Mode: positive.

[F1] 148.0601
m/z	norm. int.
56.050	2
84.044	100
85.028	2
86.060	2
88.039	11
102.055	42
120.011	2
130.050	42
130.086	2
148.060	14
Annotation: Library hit: glutamic acid; C5H9NO4; [M+H]+; NC(CCC(=O)O)C(=O)O. Retention time: 0.6 min.
Annotated peaks: 56.050: C3H6N+ (loss of C2H4O4); 84.044: C4H6NO+ (loss of CH2O2 + H2O); 85.028: C4H5O2+ (loss of CH5NO2); 102.055: C4H8NO2+ (loss of CH2O2); 130.050: C5H8NO3+ (loss of H2O); 148.060: C5H10NO4+ (precursor)

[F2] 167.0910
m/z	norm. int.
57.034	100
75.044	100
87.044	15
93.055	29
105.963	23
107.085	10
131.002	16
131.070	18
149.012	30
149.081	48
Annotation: Ion C6H15O5+, likely [M+H]+ of C6H14O5; structure open. Estimated probability 1.00. Retention time: 1.2 min.
Annotated peaks: 57.034: C3H5O+; 75.044: C3H7O2+ (loss of C3H8O3); 87.044: C4H7O2+ (loss of C2H8O3); 93.055: C3H9O3+ (loss of C3H6O2); 131.070: C6H11O3+ (loss of 2 H2O); 149.081: C6H13O4+ (loss of H2O)
Chance of each structure for C6H14O5 [M+H]+: Diglycerol, OCC(O)COCC(O)CO: 48%; other: 52%

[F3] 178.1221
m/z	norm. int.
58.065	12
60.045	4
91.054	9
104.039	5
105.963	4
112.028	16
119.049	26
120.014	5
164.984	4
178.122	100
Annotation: The ion is C11H16NO+. Estimated probability 0.95. Retention time: 0.7 min.
Annotated peaks: 58.065: C3H8N+; 60.045: C2H6NO+; 91.054: C7H7+ (loss of C4H9NO); 119.049: C8H7O+ (loss of C3H9N); 178.122: C11H16NO+ (precursor)
Chance of each structure for C11H16NO [M]+: trimethyl(phenacyl)azanium, C[N+](C)(C)CC(=O)c1ccccc1: 22%; other: 78%

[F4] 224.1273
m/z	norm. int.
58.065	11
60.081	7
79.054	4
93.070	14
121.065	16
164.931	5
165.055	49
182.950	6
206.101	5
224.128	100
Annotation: The ion is C12H18NO3+. Estimated probability 0.99. Retention time: 0.6 min.
Annotated peaks: 58.065: C3H8N+; 60.081: C3H10N+; 79.054: C6H7+; 93.070: C7H9+; 121.065: C8H9O+; 165.055: C9H9O3+ (loss of C3H9N); 224.128: C12H18NO3+ (precursor)

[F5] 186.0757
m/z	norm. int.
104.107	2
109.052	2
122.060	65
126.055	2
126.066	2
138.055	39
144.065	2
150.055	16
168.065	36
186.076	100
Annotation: The ion is C8H12NO4+. Estimated probability 0.98. Retention time: 0.7 min.
Annotated peaks: 122.060: C7H8NO+ (loss of CH2O2 + H2O); 138.055: C7H8NO2+ (loss of CH4O2); 150.055: C8H8NO2+ (loss of 2 H2O); 168.065: C8H10NO3+ (loss of H2O); 186.076: C8H12NO4+ (precursor)

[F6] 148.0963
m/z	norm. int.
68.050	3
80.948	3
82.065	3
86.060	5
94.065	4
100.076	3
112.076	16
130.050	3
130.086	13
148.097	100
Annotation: The ion is C6H14NO3+. Estimated probability 1.00. Retention time: 0.6 min.
Annotated peaks: 68.050: C4H6N+ (loss of C2H8O3); 82.065: C5H8N+ (loss of CH6O3); 86.060: C4H8NO+ (loss of C2H6O2); 94.065: C6H8N+ (loss of 3 H2O); 100.076: C5H10NO+ (loss of CH4O2); 112.076: C6H10NO+ (loss of 2 H2O); 130.086: C6H12NO2+ (loss of H2O); 148.097: C6H14NO3+ (precursor)

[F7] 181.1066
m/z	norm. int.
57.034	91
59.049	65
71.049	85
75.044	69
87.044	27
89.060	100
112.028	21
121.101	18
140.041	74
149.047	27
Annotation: Ion C7H17O5+, likely [M+H]+ of C7H16O5; structure open. Estimated probability 0.94. Retention time: 0.7 min.
Annotated peaks: 57.034: C3H5O+; 59.049: C3H7O+; 71.049: C4H7O+; 75.044: C3H7O2+; 87.044: C4H7O2+ (loss of C3H10O3); 89.060: C4H9O2+ (loss of C3H8O3)
Chance of each structure for C7H16O5 [M+H]+: 3-(2-hydroxy-3-methoxypropoxy)propane-1,2-diol, COCC(O)COCC(O)CO: 11%; 3-[(2S)-3-hydroxy-2-methoxypropoxy]propane-1,2-diol, COC(CO)COCC(O)CO: 8%; COCC(CO)OC(CO)CO (in silico): 3%; other: 78%

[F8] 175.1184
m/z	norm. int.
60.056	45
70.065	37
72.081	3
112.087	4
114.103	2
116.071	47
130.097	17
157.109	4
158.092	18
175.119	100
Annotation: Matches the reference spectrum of Arginine. Formula C6H14N4O2, ion [M+H]+, structure N=C(N)NCCCC(N)C(=O)O. (Organic acids and derivatives > Carboxylic acids and derivatives). Retention time: 0.6 min.
Annotated peaks: 70.065: C4H8N+; 72.081: C4H10N+; 112.087: C5H10N3+ (loss of CH5NO2); 114.103: C5H12N3+ (loss of CH3NO2); 116.071: C5H10NO2+ from *CCCC(N)C(=O)O; 130.097: C5H12N3O+ (loss of CH3NO); 157.109: C6H13N4O+ (loss of H2O); 158.092: C6H12N3O2+ (loss of NH3); 175.119: C6H15N4O2+ (precursor)

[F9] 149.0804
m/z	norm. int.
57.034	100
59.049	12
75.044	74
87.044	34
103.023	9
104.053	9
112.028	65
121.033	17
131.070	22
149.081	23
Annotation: The ion is C6H13O4+. Estimated probability 1.00. Retention time: 0.9 min.
Annotated peaks: 57.034: C3H5O+ (loss of C3H8O3); 59.049: C3H7O+ (loss of C3H6O3); 75.044: C3H7O2+ (loss of C3H6O2); 87.044: C4H7O2+ (loss of C2H6O2); 131.070: C6H11O3+ (loss of H2O); 149.081: C6H13O4+ (precursor)

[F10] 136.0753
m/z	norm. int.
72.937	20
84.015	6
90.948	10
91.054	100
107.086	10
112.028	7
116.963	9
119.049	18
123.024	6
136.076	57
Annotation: The ion is C8H10NO+. Estimated probability 1.00. Retention time: 0.9 min.
Annotated peaks: 91.054: C7H7+ (loss of CH3NO); 119.049: C8H7O+ (loss of NH3); 136.076: C8H10NO+ (precursor)

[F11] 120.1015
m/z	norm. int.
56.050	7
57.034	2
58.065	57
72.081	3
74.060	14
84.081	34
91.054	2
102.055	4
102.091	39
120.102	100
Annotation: Ion C5H14NO2+, likely [M+H]+ of C5H13NO2; structure open. Estimated probability 0.99. Retention time: 0.6 min.
Annotated peaks: 56.050: C3H6N+ (loss of C2H8O2); 58.065: C3H8N+ (loss of C2H6O2); 72.081: C4H10N+ (loss of CH4O2); 74.060: C3H8NO+ (loss of C2H6O); 84.081: C5H10N+ (loss of 2 H2O); 102.091: C5H12NO+ (loss of H2O); 120.102: C5H14NO2+ (precursor)
Chance of each structure for C5H13NO2 [M+H]+: 3-(ethylamino)propane-1,2-diol, CCNCC(O)CO: 16%; other: 84%

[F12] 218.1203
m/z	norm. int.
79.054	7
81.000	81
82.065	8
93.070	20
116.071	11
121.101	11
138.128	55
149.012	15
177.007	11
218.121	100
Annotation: Ion C10H20NO2S+, likely [M+H]+ of C10H19NO2S; structure open. Class: Sulfonyls. Estimated probability 0.92. Retention time: 0.8 min.
Annotated peaks: 79.054: C6H7+; 81.000: CH5O2S+; 82.065: C5H8N+; 93.070: C7H9+; 116.071: C5H10NO2+; 121.101: C9H13+ (loss of CH7NO2S); 138.128: C9H16N+ (loss of CH4O2S); 218.121: C10H20NO2S+ (precursor)
Chance of each structure for C10H19NO2S [M+H]+: 9-methylsulfonylnonanenitrile, CS(=O)(=O)CCCCCCCCC#N: 46%; other: 54%

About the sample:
Source: Ovis aries
Acquired on: Q Exactive
Extract: 50% methanol
Material: feces
Method: LC-MS/MS, Q Exactive, DDA
Title: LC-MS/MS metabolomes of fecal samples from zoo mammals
